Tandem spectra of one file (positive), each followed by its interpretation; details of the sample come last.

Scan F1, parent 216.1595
(97.065 5) [C6H9O+] | (104.070 5) | (107.085 5) [C8H11+] | (135.117 23) [C10H15+] | (152.143 19) [C10H18N+] | (153.127 13) [C10H17O+] | (163.112 4) [C11H15O+] | (170.154 7) [C10H20NO+] | (180.138 6) [C11H18NO+] | (198.149 100) [C11H20NO2+]
Assignment: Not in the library, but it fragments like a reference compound (CCCC(C)CC(CN)CC(=O)O) offset by +27.9949 = +CO. That gives C11H21NO3 ([M+H]+). Treat the relationship as a lead only. Eluted at 5.8 min.

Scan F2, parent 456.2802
(83.086 5) [C6H11+] | (89.060 5) [C4H9O2+] | (111.080 3) | (133.086 3) | (183.101 5) [C10H15O3+] | (201.112 100) [C10H17O4+] | (245.138 13) [C12H21O5+] | (289.164 11) | (333.191 5) | (421.243 13) [C20H37O9+]
Assignment: C20H42NO10+; most likely C20H38O10 as [M+NH4]+. No structure assigned. Confidence 0.99. Eluted at 5.8 min.
Candidates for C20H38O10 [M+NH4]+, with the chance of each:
- O=C(O)CCCCCCC(=O)OCCOCCOCCOCCOCCOCCO (in silico) (0.18)
- not listed (0.82)

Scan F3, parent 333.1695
(159.117 23) [C12H15+] | (171.117 20) [C13H15+] | (185.132 16) [C14H17+] | (241.159 18) [C17H21O+] | (255.137 15) [C17H19O2+] | (269.154 26) [C18H21O2+] | (287.165 28) [C18H23O3+] | (297.148 28) [C19H21O3+] | (315.159 58) [C19H23O4+] | (333.170 100) [C19H25O5+ precursor]
Assignment: Composition C19H25O5+; not identified further. Confidence 1.00. Eluted at 5.8 min.

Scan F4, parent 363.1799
(257.154 16) [C17H21O2+] | (281.153 25) [C19H21O2+] | (285.148 17) [C18H21O3+] | (299.164 38) [C19H23O3+] | (303.159 17) [C18H23O4+] | (317.175 22) [C19H25O4+] | (327.159 49) [C20H23O4+] | (345.133 16) | (345.170 63) [C20H25O5+] | (363.179 100) [C20H27O6+ precursor]
Assignment: C20H27O6+; most likely C20H26O6 as [M+H]+. No structure assigned. Confidence 0.91. Eluted at 5.8 min.

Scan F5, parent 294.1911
(97.101 8) [C7H13+] | (107.085 3) | (125.096 11) [C8H13O+] | (189.112 8) [C9H17O4+] | (215.128 77) [C11H19O4+] | (221.117 8) | (231.102 4) | (259.154 100) [C13H23O5+] | (276.128 4) | (276.161 5)
Assignment: C13H28NO6+; most likely C13H24O6 as [M+NH4]+. No structure assigned. Confidence 0.97. Eluted at 5.8 min.
Candidates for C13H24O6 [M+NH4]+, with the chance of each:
- bis(2-hydroxyethyl) nonanedioate, O=C(CCCCCCCC(=O)OCCO)OCCO (0.43)
- 9-[2-(2-hydroxyethoxy)ethoxy]-9-oxononanoic acid, O=C(O)CCCCCCCC(=O)OCCOCCO (0.18)
- bis(2-hydroxyethyl) 2,2-di(propan-2-yl)propanedioate, CC(C)C(C(=O)OCCO)(C(=O)OCCO)C(C)C (0.07)
- not listed (0.32)

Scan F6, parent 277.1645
(83.086 4) [C6H11+] | (97.101 18) [C7H13+] | (107.085 6) [C8H11+] | (125.096 19) [C8H13O+] | (135.080 3) | (189.112 8) [C9H17O4+] | (197.117 3) | (205.097 4) | (215.128 100) [C11H19O4+] | (259.154 86) [C13H23O5+]
Assignment: C13H25O6+; most likely C13H24O6 as [M+H]+. No structure assigned. Confidence 1.00. Eluted at 5.8 min.
Candidates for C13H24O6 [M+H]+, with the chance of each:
- bis(2-hydroxyethyl) nonanedioate, O=C(CCCCCCCC(=O)OCCO)OCCO (0.48)
- 9-[2-(2-hydroxyethoxy)ethoxy]-9-oxononanoic acid, O=C(O)CCCCCCCC(=O)OCCOCCO (0.10)
- not listed (0.42)

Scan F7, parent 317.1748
(93.070 10) [C7H9+] | (119.086 10) [C9H11+] | (150.128 40) | (180.138 97) | (194.136 13) | (253.159 10) [C18H21O+] | (271.169 11) [C18H23O2+] | (281.153 11) [C19H21O2+] | (299.164 100) [C19H23O3+] | (317.178 40) [C19H25O4+ precursor]
Assignment: Composition C19H25O4+; not identified further. Confidence 0.98. Eluted at 5.7 min.

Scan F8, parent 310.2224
(89.060 20) [C4H9O2+] | (97.101 30) [C7H13+] | (125.096 54) [C8H13O+] | (133.086 12) [C6H13O3+] | (169.122 69) [C10H17O2+] | (187.133 16) | (275.131 12) | (275.185 100) [C14H27O5+] | (292.157 12) | (293.138 18)
Assignment: C14H32NO6+; most likely C14H28O6 as [M+NH4]+. No structure assigned. Class: Fatty Acyls. Confidence 0.97. Eluted at 5.7 min.
Candidates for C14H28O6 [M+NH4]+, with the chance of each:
- O=C(CCCCCCCO)OCCOCCOCCO (in silico) (0.10)
- CCC(O)CCCCC(=O)OCCOCCOCCO (in silico) (0.03)
- not listed (0.87)

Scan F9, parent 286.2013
(85.028 100) [C4H5O2+] | (107.085 10) [C8H11+] | (125.096 19) [C8H13O+] | (181.122 7) [C11H17O2+] | (205.122 7) [C13H17O2+] | (223.133 22) [C13H19O3+] | (227.127 12) [C12H19O4+] | (245.114 9) | (251.128 7) | (286.203 48) [C15H28NO4+ precursor]
Assignment: Level 3: CAR 8:1 | C15H27NO4 | [M+H]+. Eluted at 5.7 min.

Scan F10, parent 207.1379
(99.044 12) [C5H7O2+] | (109.101 7) [C8H13+] | (123.080 8) [C8H11O+] | (147.080 7) [C10H11O+] | (147.117 8) [C11H15+] | (149.096 64) [C10H13O+] | (161.132 8) [C12H17+] | (171.117 7) [C13H15+] | (189.127 32) [C13H17O+] | (207.138 100) [C13H19O2+ precursor]
Assignment: C13H19O2+; most likely C13H18O2 as [M+H]+. No structure assigned. Confidence 0.79. Eluted at 5.8 min.
Candidates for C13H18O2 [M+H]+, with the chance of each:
- 4-Oxo-b-ionone, CC(=O)C=CC1=C(C)C(=O)CCC1(C)C (0.07)
- CC1=CCC2(O1)C(C)=CC(=O)CC2(C)C (0.06)
- 3,5,5-trimethyl-4-[(E)-3-oxobut-1-enyl]cyclohex-3-en-1-one, CC(=O)C=CC1=C(C)CC(=O)CC1(C)C (0.05)
- not listed (0.82)

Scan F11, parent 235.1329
(109.101 9) [C8H13+] | (119.085 10) [C9H11+] | (147.117 24) [C11H15+] | (157.101 26) [C12H13+] | (175.112 100) [C12H15O+] | (186.149 14) | (189.127 10) [C13H17O+] | (193.122 10) [C12H17O2+] | (217.122 11) [C14H17O2+] | (235.132 38) [C14H19O3+ precursor]
Assignment: Composition C14H19O3+; not identified further. Confidence 1.00. Eluted at 5.8 min.

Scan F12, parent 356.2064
(219.102 19) | (235.133 20) [C14H19O3+] | (251.127 14) [C14H19O4+] | (261.148 39) [C16H21O3+] | (277.143 100) [C16H21O4+] | (279.124 13) | (303.159 65) [C18H23O4+] | (321.133 12) | (321.169 85) [C18H25O5+] | (339.182 13)
Assignment: C18H30NO6+; most likely C18H26O6 as [M+NH4]+. No structure assigned. Confidence 0.93. Eluted at 5.8 min.

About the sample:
Source given for the study: environmental samples
Acquired on: Q Exactive
Preparation in this study: PPL solid-phase extraction of seawater DOM acidified to different pH; non-targeted LC-MS/MS on Q Exactive.
Study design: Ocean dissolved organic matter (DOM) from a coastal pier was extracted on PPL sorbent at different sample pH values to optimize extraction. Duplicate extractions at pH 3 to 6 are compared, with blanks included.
Extract: PPL solid-phase extraction at pH 4
Setting: coastal pier, seawater
Treatment: sample pH 4 before extraction
Material: seawater dissolved organic matter
Title: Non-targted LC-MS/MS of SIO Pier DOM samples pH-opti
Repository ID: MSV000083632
